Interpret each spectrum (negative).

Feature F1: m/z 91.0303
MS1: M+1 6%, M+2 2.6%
40.0194 | 11; 50.0037 | 29 C3N- (C2H3N lost); 64.0070 | 5 C3N2-•; 64.0194 | 13 C4H2N- (HCN lost); 84.8801 | 5; 85.9485 | 4; 91.0303 | 100 C5H3N2- precursor
ID: Composition C5H3N2-; not identified further. Estimated probability 1.00. tR 19.9 min. CE 77.

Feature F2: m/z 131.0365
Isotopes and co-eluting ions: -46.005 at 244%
64.0069 | 100 C3N2-•; 65.0146 | 76 C3HN2- (C3H2N2 lost); 90.0099 | 90 C4N3- (C2H3N lost); 95.0927 | 39; 131.0366 | 55 C6H3N4- precursor
ID: Composition C6H3N4-; not identified further. Estimated probability 0.99. tR 19.9 min. CE 77.

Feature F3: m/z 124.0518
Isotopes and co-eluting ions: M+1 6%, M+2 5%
41.0146 | 100; 49.0591 | 17; 75.0772 | 15; 82.0300 | 17 C4H4NO- (CH2N2 lost); 82.0414 | 30 C3H4N3- (C2H2O lost); 88.1178 | 14; 102.0457 | 16; 124.0519 | 13 C5H6N3O- precursor
ID: Likely formula C5H7N3O ([M-H]-, ion C5H6N3O-). Estimated probability 0.95. tR 19.9 min. CE 77.
Candidates for C5H7N3O [M-H]-, with the chance of each: 2-amino-4-hydroxy-6-methylpyrimidine, Cc1cc(O)nc(N)n1: 7%; 2,6-diamino-1H-pyridin-4-one, Nc1cc(=O)cc(N)[nH]1: 7%; not listed: 86%

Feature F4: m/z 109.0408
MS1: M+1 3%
41.9986 | 16 CNO- (C4H5N lost); 50.0037 | 17 C3N- (C2H5NO lost); 58.0299 | 10; 65.0147 | 7 C3HN2- (C2H4O lost); 67.0303 | 100 C3H3N2- (C2H2O lost); 82.0301 | 21 C4H4NO- (HCN lost); 109.0410 | 65 C5H5N2O- precursor
ID: Likely formula C5H6N2O ([M-H]-, ion C5H5N2O-). Estimated probability 0.99. tR 19.9 min. CE 77.
Candidates for C5H6N2O [M-H]-, with the chance of each: N-[(Z)-2-cyanoethenyl]acetamide, CC(=O)NC=CC#N: 31%; N-(1-cyanoethenyl)acetamide, C=C(C#N)NC(C)=O: 12%; 1-Acetylimidazole, CC(=O)n1ccnc1: 4%; not listed: 53%

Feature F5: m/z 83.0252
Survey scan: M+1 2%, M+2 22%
40.0067 | 4; 40.0194 | 8 C2H2N- (HNCO lost); 41.0146 | 29; 41.9986 | 12 CNO- (C2H3N lost); 54.9233 | 2; 68.0018 | 3 C2N2O-•; 78.9865 | 2; 83.0253 | 100 C3H3N2O- precursor
ID: Composition C3H3N2O-; not identified further. Estimated probability 1.00. tR 19.9 min. CE 77.

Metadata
Organism: Escherichia coli
Mass spectrometer: Thermo Orbitrap Exploris 240
Sample metadata: treatment: untreated growth control; material: bacterial cell pellet; strain: clinical isolate; time: 2 h
Title: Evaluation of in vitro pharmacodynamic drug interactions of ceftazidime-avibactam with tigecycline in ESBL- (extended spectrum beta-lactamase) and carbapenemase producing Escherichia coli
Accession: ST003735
